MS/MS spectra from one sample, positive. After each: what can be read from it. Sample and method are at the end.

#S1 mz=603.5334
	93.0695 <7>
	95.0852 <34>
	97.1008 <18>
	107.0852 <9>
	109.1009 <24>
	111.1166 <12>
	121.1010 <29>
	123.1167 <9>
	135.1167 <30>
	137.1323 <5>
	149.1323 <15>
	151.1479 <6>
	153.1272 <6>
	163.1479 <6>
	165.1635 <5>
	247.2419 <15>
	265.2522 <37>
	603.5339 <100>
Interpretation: Main product ions: 265.2522 C18H33O+, 95.0852 C7H11+. C39H71O4+; most likely C39H72O5 as [M+H-H2O]+. No structure assigned. Class: Glycerolipids. Observed at 17.1 min.

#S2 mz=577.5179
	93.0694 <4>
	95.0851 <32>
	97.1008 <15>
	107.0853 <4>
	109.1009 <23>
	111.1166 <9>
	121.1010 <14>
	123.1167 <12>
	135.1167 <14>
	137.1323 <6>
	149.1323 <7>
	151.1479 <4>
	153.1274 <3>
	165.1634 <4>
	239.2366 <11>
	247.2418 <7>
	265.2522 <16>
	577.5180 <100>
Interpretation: Fragment formulas: 265.2522 C18H33O+, 109.1009 C8H13+, 97.1008 C7H13+, 95.0851 C7H11+. Ion formula C37H69O4+; adduct and structure open. Class: Glycerolipids. Observed at 16.9 min.

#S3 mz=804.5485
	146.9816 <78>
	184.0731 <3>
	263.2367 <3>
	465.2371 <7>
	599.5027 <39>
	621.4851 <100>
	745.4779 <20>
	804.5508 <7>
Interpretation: Assigned ions: 745.4779 C41H71NaO8P+, 599.5027 C39H67O4+, 465.2371 C23H39NaO6P+, 146.9816 C2H5NaO4P+. C44H80NNaO8P+; most likely C44H80NO8P as [M+Na]+. No structure assigned. Class: Glycerophospholipids. Observed at 17.6 min.

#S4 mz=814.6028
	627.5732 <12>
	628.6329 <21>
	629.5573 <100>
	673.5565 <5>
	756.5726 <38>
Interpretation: Unknown. Observed at 17.5 min.

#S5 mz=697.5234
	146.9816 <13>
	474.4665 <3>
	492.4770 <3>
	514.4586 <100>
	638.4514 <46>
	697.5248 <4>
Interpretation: [M+Na]+ of SM 32:1;O2, C37H75N2O6P. Observed at 15.9 min.

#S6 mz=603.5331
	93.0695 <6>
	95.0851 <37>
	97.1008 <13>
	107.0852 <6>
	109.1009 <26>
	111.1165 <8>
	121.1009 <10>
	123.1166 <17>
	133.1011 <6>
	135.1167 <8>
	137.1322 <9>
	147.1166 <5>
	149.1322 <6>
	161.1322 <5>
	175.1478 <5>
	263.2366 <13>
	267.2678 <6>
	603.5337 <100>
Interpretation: Peaks explained: 123.1166 C9H15+, 109.1009 C8H13+, 95.0851 C7H11+. C39H71O4+; most likely C39H72O5 as [M+H-H2O]+. No structure assigned. Class: Glycerolipids. Observed at 17.3 min.

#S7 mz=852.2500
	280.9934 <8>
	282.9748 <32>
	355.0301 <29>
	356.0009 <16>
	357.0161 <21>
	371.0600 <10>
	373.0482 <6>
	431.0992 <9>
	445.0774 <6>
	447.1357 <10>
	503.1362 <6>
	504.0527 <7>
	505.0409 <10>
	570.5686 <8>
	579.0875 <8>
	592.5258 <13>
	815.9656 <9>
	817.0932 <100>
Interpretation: Unassigned. Observed at 15.6 min.

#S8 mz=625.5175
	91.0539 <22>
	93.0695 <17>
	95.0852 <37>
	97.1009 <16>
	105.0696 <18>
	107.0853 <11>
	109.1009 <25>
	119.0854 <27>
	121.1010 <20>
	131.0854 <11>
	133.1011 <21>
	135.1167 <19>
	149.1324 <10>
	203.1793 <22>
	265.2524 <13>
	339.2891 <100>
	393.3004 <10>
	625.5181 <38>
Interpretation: Fragment formulas: 339.2891 C21H39O3+, 203.1793 C15H23+, 119.0854 C9H11+, 109.1009 C8H13+, 95.0852 C7H11+, 91.0539 C7H7+. C41H69O4+; most likely C41H70O5 as [M+H-H2O]+. No structure assigned. Class: Glycerolipids. Observed at 15.6 min.

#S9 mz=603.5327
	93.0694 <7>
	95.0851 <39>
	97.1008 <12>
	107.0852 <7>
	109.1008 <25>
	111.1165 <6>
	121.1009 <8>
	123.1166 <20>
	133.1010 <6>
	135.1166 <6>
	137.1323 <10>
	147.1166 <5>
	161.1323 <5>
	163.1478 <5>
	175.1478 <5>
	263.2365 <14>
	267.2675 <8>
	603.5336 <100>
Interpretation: Fragments: 109.1008 C8H13+, 95.0851 C7H11+. C39H71O4+; most likely C39H72O5 as [M+H-H2O]+. No structure assigned. Class: Glycerolipids. Observed at 17.4 min.

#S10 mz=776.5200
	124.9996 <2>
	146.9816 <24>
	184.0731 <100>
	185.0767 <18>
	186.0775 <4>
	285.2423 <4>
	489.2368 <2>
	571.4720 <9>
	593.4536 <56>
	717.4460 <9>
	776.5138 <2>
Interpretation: Fragment formulas: 717.4460 C39H67NaO8P+, 146.9816 C2H5NaO4P+. Ion formula C42H76NNaO8P+; adduct and structure open. Class: Glycerophospholipids. Observed at 16.5 min.

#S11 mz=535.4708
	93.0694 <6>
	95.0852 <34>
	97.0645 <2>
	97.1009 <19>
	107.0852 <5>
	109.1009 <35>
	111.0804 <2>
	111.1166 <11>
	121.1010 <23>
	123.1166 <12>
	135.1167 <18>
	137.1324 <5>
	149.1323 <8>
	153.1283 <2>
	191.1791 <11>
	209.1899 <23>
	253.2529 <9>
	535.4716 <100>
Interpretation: Fragments: 109.1009 C8H13+, 95.0852 C7H11+. Ion formula C34H63O4+; adduct and structure open. Class: Glycerolipids. Observed at 18.0 min.

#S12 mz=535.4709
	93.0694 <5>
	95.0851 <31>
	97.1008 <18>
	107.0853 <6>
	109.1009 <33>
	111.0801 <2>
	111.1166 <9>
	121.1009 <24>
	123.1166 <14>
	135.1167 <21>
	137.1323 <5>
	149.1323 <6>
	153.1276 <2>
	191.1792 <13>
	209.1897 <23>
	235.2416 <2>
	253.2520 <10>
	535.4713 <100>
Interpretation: Peaks explained: 109.1009 C8H13+, 95.0851 C7H11+. Ion formula C34H63O4+; adduct and structure open. Class: Glycerolipids. Observed at 17.9 min.

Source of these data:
Organism or sample type: Homo sapiens
Acquired on: LTQ Velos ETD
Preparation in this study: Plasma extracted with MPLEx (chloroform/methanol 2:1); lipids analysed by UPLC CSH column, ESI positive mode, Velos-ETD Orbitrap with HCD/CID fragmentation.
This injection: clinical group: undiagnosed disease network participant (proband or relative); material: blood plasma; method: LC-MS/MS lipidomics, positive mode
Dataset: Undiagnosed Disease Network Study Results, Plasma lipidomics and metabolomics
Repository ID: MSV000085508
